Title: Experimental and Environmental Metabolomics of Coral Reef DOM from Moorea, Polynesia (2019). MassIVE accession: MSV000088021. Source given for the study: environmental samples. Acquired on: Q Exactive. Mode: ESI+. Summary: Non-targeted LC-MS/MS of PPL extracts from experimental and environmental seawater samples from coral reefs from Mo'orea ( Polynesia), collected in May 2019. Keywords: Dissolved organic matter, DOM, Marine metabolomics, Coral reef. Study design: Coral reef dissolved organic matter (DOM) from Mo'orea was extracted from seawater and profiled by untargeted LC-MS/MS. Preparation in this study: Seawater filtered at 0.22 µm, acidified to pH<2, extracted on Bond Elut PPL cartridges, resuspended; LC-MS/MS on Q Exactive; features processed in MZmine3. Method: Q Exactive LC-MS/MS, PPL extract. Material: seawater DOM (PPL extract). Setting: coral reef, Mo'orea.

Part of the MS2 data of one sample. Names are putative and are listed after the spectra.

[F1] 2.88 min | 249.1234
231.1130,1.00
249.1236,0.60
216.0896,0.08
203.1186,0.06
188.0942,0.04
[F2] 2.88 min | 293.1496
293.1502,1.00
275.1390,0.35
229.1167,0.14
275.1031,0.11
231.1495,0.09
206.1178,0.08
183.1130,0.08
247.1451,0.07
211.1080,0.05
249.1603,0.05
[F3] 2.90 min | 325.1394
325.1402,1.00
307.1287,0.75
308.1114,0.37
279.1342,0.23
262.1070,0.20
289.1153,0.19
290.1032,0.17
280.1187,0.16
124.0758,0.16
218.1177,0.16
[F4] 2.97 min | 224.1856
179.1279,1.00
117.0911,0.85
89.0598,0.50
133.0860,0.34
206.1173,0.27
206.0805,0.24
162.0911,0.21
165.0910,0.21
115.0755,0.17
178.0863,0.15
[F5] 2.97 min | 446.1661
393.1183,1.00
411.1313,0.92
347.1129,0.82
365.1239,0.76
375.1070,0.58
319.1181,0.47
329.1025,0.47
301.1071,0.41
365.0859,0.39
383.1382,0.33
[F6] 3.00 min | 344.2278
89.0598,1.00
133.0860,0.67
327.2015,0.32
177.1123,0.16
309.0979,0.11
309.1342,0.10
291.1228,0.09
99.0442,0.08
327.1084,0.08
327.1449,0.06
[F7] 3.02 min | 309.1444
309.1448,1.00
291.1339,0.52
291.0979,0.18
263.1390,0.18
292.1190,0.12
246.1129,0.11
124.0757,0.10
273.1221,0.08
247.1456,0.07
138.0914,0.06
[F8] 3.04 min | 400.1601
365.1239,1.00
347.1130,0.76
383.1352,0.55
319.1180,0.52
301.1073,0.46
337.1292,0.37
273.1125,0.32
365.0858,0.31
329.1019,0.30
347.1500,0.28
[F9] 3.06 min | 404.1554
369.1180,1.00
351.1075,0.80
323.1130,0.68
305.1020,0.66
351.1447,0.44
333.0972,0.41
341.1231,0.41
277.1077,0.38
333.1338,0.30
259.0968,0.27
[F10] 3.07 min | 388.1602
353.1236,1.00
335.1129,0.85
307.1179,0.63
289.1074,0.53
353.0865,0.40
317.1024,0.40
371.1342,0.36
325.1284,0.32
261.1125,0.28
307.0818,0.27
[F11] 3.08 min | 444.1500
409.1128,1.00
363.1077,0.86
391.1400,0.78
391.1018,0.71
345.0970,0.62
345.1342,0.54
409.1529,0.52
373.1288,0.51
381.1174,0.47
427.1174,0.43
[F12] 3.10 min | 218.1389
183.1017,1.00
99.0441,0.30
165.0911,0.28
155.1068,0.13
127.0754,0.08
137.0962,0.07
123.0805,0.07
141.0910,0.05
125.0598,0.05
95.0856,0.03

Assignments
F1 (249.1234): Likely formula C13H16N2O3 ([M+H]+, ion C13H17N2O3+). Confidence 0.95.
Peak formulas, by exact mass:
- 249.1236: precursor
- 231.1130: C13H15N2O2+
- 203.1186: C12H15N2O+
F2 (293.1496): Composition C15H21N2O4+; not identified further. Confidence 0.99.
Possible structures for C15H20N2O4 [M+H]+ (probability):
- Epiderstatin, CC1CC(C)C(O)=NC1=CC(=O)CC1CC(=O)N=C(O)C1: 0.07
- Bripiodionen, CC(C)C1OC(=C2C(=O)C(CC(N)=O)N=C2O)C=CC1C: 0.03
- other: 0.90
Peak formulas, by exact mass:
- 293.1502: precursor
- 275.1390: C15H19N2O3+
- 249.1603: C14H21N2O2+
- 247.1451: C14H19N2O2+
- 231.1495: C14H19N2O+
- 211.1080: C10H15N2O3+
- 206.1178: C12H16NO2+
- 183.1130: C9H15N2O2+
F3 (325.1394): Composition C15H21N2O6+; not identified further.
Peak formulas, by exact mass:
- 325.1402: precursor
- 307.1287: C15H19N2O5+
- 290.1032: C15H16NO5+
- 280.1187: C14H18NO5+
- 279.1342: C14H19N2O4+
- 262.1070: C14H16NO4+
- 218.1177: C13H16NO2+
- 124.0758: C7H10NO+
F4 (224.1856): Likely formula C10H22O4 ([M+NH4]+, ion C10H26NO4+). Class: Organooxygen compounds.
Peak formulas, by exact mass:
- 179.1279: C8H19O4+
- 117.0911: C6H13O2+
- 115.0755: C6H11O2+
- 89.0598: C4H9O2+
F5 (446.1661): Likely formula C19H24O11 ([M+NH4]+, ion C19H28NO11+). Confidence 0.98.
Peak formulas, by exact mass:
- 393.1183: C19H21O9+
- 375.1070: C19H19O8+
- 365.1239: C18H21O8+
- 365.0859: C17H17O9+
- 347.1129: C18H19O7+
- 329.1025: C18H17O6+
- 319.1181: C17H19O6+
- 301.1071: C17H17O5+
F6 (344.2278): heptaethylene glycol, OCCOCCOCCOCCOCCOCCOCCO or a close isomer (C14H30O8, [M+NH4]+). Confidence 0.90.
Possible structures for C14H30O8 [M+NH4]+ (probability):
- heptaethylene glycol, OCCOCCOCCOCCOCCOCCOCCO: 0.15
- other: 0.85
Peak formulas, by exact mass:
- 327.2015: C14H31O8+
- 177.1123: C8H17O4+
- 133.0860: C6H13O3+
- 99.0442: C5H7O2+
- 89.0598: C4H9O2+
F7 (309.1444): Composition C15H21N2O5+; not identified further.
Peak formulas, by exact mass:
- 309.1448: precursor
- 292.1190: C15H18NO5+
- 291.1339: C15H19N2O4+
- 263.1390: C14H19N2O3+
- 246.1129: C14H16NO3+
- 138.0914: C8H12NO+
- 124.0757: C7H10NO+
F8 (400.1601): Likely formula C18H22O9 ([M+NH4]+, ion C18H26NO9+). Confidence 0.97.
Peak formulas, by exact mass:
- 365.1239: C18H21O8+
- 347.1130: C18H19O7+
- 337.1292: C17H21O7+
- 329.1019: C18H17O6+
- 319.1180: C17H19O6+
- 301.1073: C17H17O5+
- 273.1125: C16H17O4+
F9 (404.1554): Likely formula C17H22O10 ([M+NH4]+, ion C17H26NO10+). Confidence 0.97.
Peak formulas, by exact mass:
- 369.1180: C17H21O9+
- 351.1075: C17H19O8+
- 341.1231: C16H21O8+
- 333.0972: C17H17O7+
- 323.1130: C16H19O7+
- 305.1020: C16H17O6+
- 277.1077: C15H17O5+
- 259.0968: C15H15O4+
F10 (388.1602): Likely formula C17H22O9 ([M+NH4]+, ion C17H26NO9+). Confidence 0.97.
Peak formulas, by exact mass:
- 371.1342: C17H23O9+
- 353.1236: C17H21O8+
- 335.1129: C17H19O7+
- 325.1284: C16H21O7+
- 317.1024: C17H17O6+
- 307.1179: C16H19O6+
- 307.0818: C15H15O7+
- 289.1074: C16H17O5+
- 261.1125: C15H17O4+
F11 (444.1500): Likely formula C19H22O11 ([M+NH4]+, ion C19H26NO11+).
Peak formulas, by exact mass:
- 409.1128: C19H21O10+
- 391.1018: C19H19O9+
- 381.1174: C18H21O9+
- 363.1077: C18H19O8+
- 345.0970: C18H17O7+
F12 (218.1389): Likely formula C10H16O4 ([M+NH4]+, ion C10H20NO4+).
Possible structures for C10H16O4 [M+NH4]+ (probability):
- 6,9-dioxo-decanoic acid, CC(=O)CCC(=O)CCCCC(=O)O: 0.22
- other: 0.78
Peak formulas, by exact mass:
- 183.1017: C10H15O3+
- 165.0911: C10H13O2+
- 155.1068: C9H15O2+
- 141.0910: C8H13O2+
- 137.0962: C9H13O+
- 127.0754: C7H11O2+
- 125.0598: C7H9O2+
- 123.0805: C8H11O+
- 99.0441: C5H7O2+
